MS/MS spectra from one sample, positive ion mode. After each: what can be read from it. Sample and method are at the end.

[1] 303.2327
x = 91.0542 | ab = 100 | label = C7H7+; x = 133.1024 | ab = 57; x = 105.0686 | ab = 42; x = 81.0693 | ab = 42 | label = C6H9+; x = 67.0541 | ab = 40 | label = C5H7+; x = 55.0547 | ab = 37 | label = C4H7+; x = 119.0859 | ab = 36 | label = C9H11+; x = 85.0643 | ab = 34 | label = C5H9O+; x = 205.1211 | ab = 30 | label = C13H17O2+ (loss of C7H14); x = 129.0699 | ab = 28 | label = C10H9+; x = 95.0878 | ab = 27; x = 201.1279 | ab = 27 | label = C14H17O+; x = 93.0687 | ab = 24; x = 143.0829 | ab = 24; x = 57.0696 | ab = 23 | label = C4H9+; x = 71.0496 | ab = 23 | label = C4H7O+; x = 131.0862 | ab = 22 | label = C10H11+; x = 170.1023 | ab = 22; x = 203.1759 | ab = 21; x = 145.0992 | ab = 21; x = 219.1369 | ab = 20 | label = C14H19O2+ (loss of C6H12); x = 122.1050 | ab = 20; x = 213.1613 | ab = 20; x = 121.0994 | ab = 20; x = 141.0690 | ab = 19 | label = C11H9+; x = 201.1638 | ab = 19 | label = C15H21+; x = 267.2095 | ab = 18 | label = C20H27+ (loss of 2 H2O); x = 132.0903 | ab = 18
What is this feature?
Composition C20H31O2+; not identified further. RT 410 s.

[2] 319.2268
x = 319.2260 | ab = 100 | label = precursor; x = 95.0848 | ab = 83 | label = C7H11+; x = 81.0703 | ab = 79 | label = C6H9+; x = 163.1088 | ab = 67; x = 149.0959 | ab = 62 | label = C10H13O+; x = 131.0837 | ab = 43; x = 109.1006 | ab = 36 | label = C8H13+; x = 189.1277 | ab = 33 | label = C13H17O+; x = 71.0853 | ab = 33 | label = C5H11+; x = 129.0690 | ab = 32 | label = C10H9+; x = 57.0700 | ab = 30 | label = C4H9+; x = 199.1133 | ab = 29; x = 255.2104 | ab = 27 | label = C19H27+ (loss of CH2O2 + H2O); x = 243.0729 | ab = 27; x = 79.0533 | ab = 25 | label = C6H7+; x = 303.1468 | ab = 23; x = 71.0474 | ab = 23; x = 153.0906 | ab = 23 | label = C9H13O2+; x = 59.0497 | ab = 22 | label = C3H7O+; x = 178.1283 | ab = 22; x = 84.0516 | ab = 22; x = 135.0811 | ab = 22 | label = C9H11O+; x = 193.1235 | ab = 21; x = 245.1518 | ab = 21; x = 151.1127 | ab = 21; x = 243.0991 | ab = 20; x = 217.1223 | ab = 19 | label = C14H17O2+; x = 207.1384 | ab = 19 | label = C13H19O2+
Best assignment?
Composition C20H31O3+; not identified further. RT 360 s.

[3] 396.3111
x = 378.2997 | ab = 100 | label = C23H40NO3+ (loss of H2O); x = 379.3064 | ab = 39 | label = C23H41NO3+•; x = 332.2959 | ab = 35 | label = C22H38NO+ (loss of CH2O2 + H2O); x = 57.0697 | ab = 27 | label = C4H9+; x = 98.0596 | ab = 23 | label = C5H8NO+; x = 144.0653 | ab = 23 | label = C6H10NO3+; x = 368.3154 | ab = 21 | label = C22H42NO3+ (loss of CO); x = 304.2988 | ab = 21 | label = C21H38N+ (loss of C2H4O4); x = 95.0842 | ab = 14; x = 124.0752 | ab = 13 | label = C7H10NO+; x = 321.2758 | ab = 13; x = 333.2991 | ab = 13; x = 184.0951 | ab = 11; x = 83.0860 | ab = 11 | label = C6H11+; x = 121.0997 | ab = 10; x = 170.0806 | ab = 10 | label = C8H12NO3+; x = 334.2991 | ab = 8; x = 67.0543 | ab = 7 | label = C5H7+; x = 112.0746 | ab = 7 | label = C6H10NO+; x = 97.1012 | ab = 7 | label = C7H13+; x = 79.0549 | ab = 7 | label = C6H7+; x = 380.3041 | ab = 6; x = 123.0801 | ab = 6 | label = C8H11O+; x = 179.1084 | ab = 6; x = 305.3018 | ab = 6; x = 111.1161 | ab = 6 | label = C8H15+; x = 220.1690 | ab = 6 | label = C14H22NO+; x = 396.3084 | ab = 6 | label = precursor
Which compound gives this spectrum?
Composition C23H42NO4+; not identified further. RT 428 s.

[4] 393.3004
x = 69.0700 | ab = 100 | label = C5H9+; x = 119.0850 | ab = 69 | label = C9H11+; x = 109.0641 | ab = 56 | label = C7H9O+; x = 135.0798 | ab = 54 | label = C9H11O+; x = 57.0701 | ab = 47 | label = C4H9+; x = 179.1053 | ab = 46; x = 79.0541 | ab = 45 | label = C6H7+; x = 151.0744 | ab = 43 | label = C9H11O2+; x = 107.0853 | ab = 36 | label = C8H11+; x = 93.0687 | ab = 31; x = 95.0850 | ab = 26 | label = C7H11+; x = 109.1018 | ab = 22 | label = C8H13+; x = 67.0539 | ab = 22 | label = C5H7+; x = 105.0692 | ab = 19 | label = C8H9+; x = 149.0958 | ab = 19 | label = C10H13O+; x = 81.0696 | ab = 19 | label = C6H9+; x = 123.0804 | ab = 17 | label = C8H11O+; x = 125.0590 | ab = 16 | label = C7H9O2+; x = 179.1429 | ab = 15 | label = C12H19O+; x = 91.0543 | ab = 14 | label = C7H7+; x = 55.0542 | ab = 14 | label = C4H7+; x = 133.0645 | ab = 13 | label = C9H9O+; x = 85.0645 | ab = 12 | label = C5H9O+; x = 69.0324 | ab = 11; x = 305.2097 | ab = 11 | label = C19H29O3+ (loss of C5H12O); x = 96.0888 | ab = 10; x = 133.0999 | ab = 10; x = 111.0806 | ab = 9 | label = C7H11O+
Annotation?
Composition C24H41O4+; not identified further. RT 412 s.

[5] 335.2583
x = 109.0645 | ab = 100 | label = C7H9O+; x = 335.2573 | ab = 93 | label = precursor; x = 317.2473 | ab = 49 | label = C21H33O2+ (loss of H2O); x = 279.1953 | ab = 46 | label = C17H27O3+ (loss of C4H8); x = 95.0852 | ab = 29 | label = C7H11+; x = 97.0642 | ab = 28 | label = C6H9O+; x = 133.0999 | ab = 28; x = 119.0851 | ab = 19 | label = C9H11+; x = 81.0702 | ab = 18 | label = C6H9+; x = 69.0693 | ab = 17 | label = C5H9+; x = 280.1994 | ab = 17; x = 318.2491 | ab = 16; x = 165.1270 | ab = 16 | label = C11H17O+; x = 105.0679 | ab = 16; x = 261.1862 | ab = 14 | label = C17H25O2+ (loss of C4H10O); x = 121.1008 | ab = 12 | label = C9H13+; x = 147.1169 | ab = 12 | label = C11H15+; x = 123.0798 | ab = 11 | label = C8H11O+; x = 93.0688 | ab = 10; x = 159.1161 | ab = 10 | label = C12H15+; x = 99.0801 | ab = 9 | label = C6H11O+; x = 149.1319 | ab = 9 | label = C11H17+; x = 151.1118 | ab = 9 | label = C10H15O+; x = 97.1005 | ab = 7 | label = C7H13+; x = 83.0856 | ab = 7 | label = C6H11+; x = 71.0488 | ab = 7 | label = C4H7O+; x = 135.1157 | ab = 7; x = 145.1010 | ab = 7 | label = C11H13+
What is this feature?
Composition C21H35O3+; not identified further. RT 388 s.

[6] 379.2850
x = 347.2582 | ab = 100 | label = C22H35O3+ (loss of CH4O); x = 348.2613 | ab = 31; x = 69.0703 | ab = 23 | label = C5H9+; x = 209.1534 | ab = 19 | label = C13H21O2+; x = 177.1275 | ab = 15 | label = C12H17O+; x = 101.0957 | ab = 15 | label = C6H13O+; x = 379.2847 | ab = 15 | label = precursor; x = 93.0689 | ab = 15 | label = C7H9+; x = 81.0688 | ab = 12; x = 147.1176 | ab = 11 | label = C11H15+; x = 85.0645 | ab = 10 | label = C5H9O+; x = 135.0802 | ab = 10 | label = C9H11O+; x = 181.1570 | ab = 9; x = 165.1257 | ab = 9; x = 91.0537 | ab = 9 | label = C7H7+; x = 95.0855 | ab = 8 | label = C7H11+; x = 57.0696 | ab = 8 | label = C4H9+; x = 107.0841 | ab = 8; x = 97.0645 | ab = 8 | label = C6H9O+; x = 191.1432 | ab = 7 | label = C13H19O+; x = 109.0992 | ab = 7; x = 197.1543 | ab = 7 | label = C12H21O2+; x = 105.0689 | ab = 6 | label = C8H9+; x = 179.1420 | ab = 6 | label = C12H19O+; x = 291.1924 | ab = 5; x = 319.2635 | ab = 5 | label = C21H35O2+ (loss of C2H4O2); x = 323.2211 | ab = 5 | label = C19H31O4+ (loss of C4H8); x = 351.2855 | ab = 5
Best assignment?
Composition C23H39O4+; not identified further. RT 370 s.

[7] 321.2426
x = 151.1112 | ab = 100 | label = C10H15O+; x = 109.0638 | ab = 40 | label = C7H9O+; x = 122.0723 | ab = 30 | label = C8H10O+•; x = 57.0333 | ab = 19 | label = C3H5O+; x = 152.1155 | ab = 15; x = 123.0794 | ab = 15 | label = C8H11O+; x = 135.0794 | ab = 9 | label = C9H11O+; x = 55.0544 | ab = 8 | label = C4H7+; x = 95.0839 | ab = 7; x = 81.0696 | ab = 6 | label = C6H9+; x = 79.0545 | ab = 6 | label = C6H7+; x = 67.0541 | ab = 4 | label = C5H7+; x = 165.1264 | ab = 4 | label = C11H17O+; x = 69.0699 | ab = 4; x = 136.0877 | ab = 4; x = 91.0543 | ab = 3; x = 110.0705 | ab = 3; x = 71.0483 | ab = 3; x = 93.0695 | ab = 3; x = 123.1154 | ab = 3; x = 105.0693 | ab = 3; x = 185.1306 | ab = 2
Best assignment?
Composition C20H33O3+; not identified further. RT 367 s.
Structure candidates for C20H32O3 [M+H]+, most likely first: 11-(3,4-dimethyl-5-propylfuran-2-yl)undec-10-enoic acid, CCCc1oc(C=CCCCCCCCCC(=O)O)c(C)c1C, p=0.50; something else, p=0.50

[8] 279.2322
x = 81.0693 | ab = 100 | label = C6H9+; x = 95.0853 | ab = 87 | label = C7H11+; x = 67.0538 | ab = 58 | label = C5H7+; x = 109.1005 | ab = 32 | label = C8H13+; x = 123.1168 | ab = 27 | label = C9H15+; x = 55.0535 | ab = 13 | label = C4H7+; x = 137.1316 | ab = 10 | label = C10H17+; x = 110.1039 | ab = 9; x = 138.0980 | ab = 9; x = 96.0907 | ab = 8; x = 85.0641 | ab = 8 | label = C5H9O+; x = 123.9952 | ab = 8; x = 175.1489 | ab = 8 | label = C13H19+; x = 128.1073 | ab = 8; x = 57.0707 | ab = 8 | label = C4H9+; x = 121.1004 | ab = 7 | label = C9H13+; x = 111.0816 | ab = 7; x = 107.0842 | ab = 7; x = 79.0535 | ab = 7 | label = C6H7+; x = 56.0571 | ab = 7; x = 98.1021 | ab = 6; x = 113.0958 | ab = 6 | label = C7H13O+; x = 68.0574 | ab = 6; x = 119.0844 | ab = 6; x = 125.0447 | ab = 6; x = 135.0793 | ab = 5; x = 177.1637 | ab = 5 | label = C13H21+; x = 97.0997 | ab = 5
Annotation?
Composition C18H31O2+; not identified further. Likely class: Fatty Acyls. RT 351 s.

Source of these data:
Sample origin: Tunicata
Mass spectrometer: 6545 Q-TOF LC/MS
Preparation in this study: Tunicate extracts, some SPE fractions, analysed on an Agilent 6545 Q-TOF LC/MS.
Method: Agilent 6545 Q-TOF LC/MS
Material: tunicate
Project: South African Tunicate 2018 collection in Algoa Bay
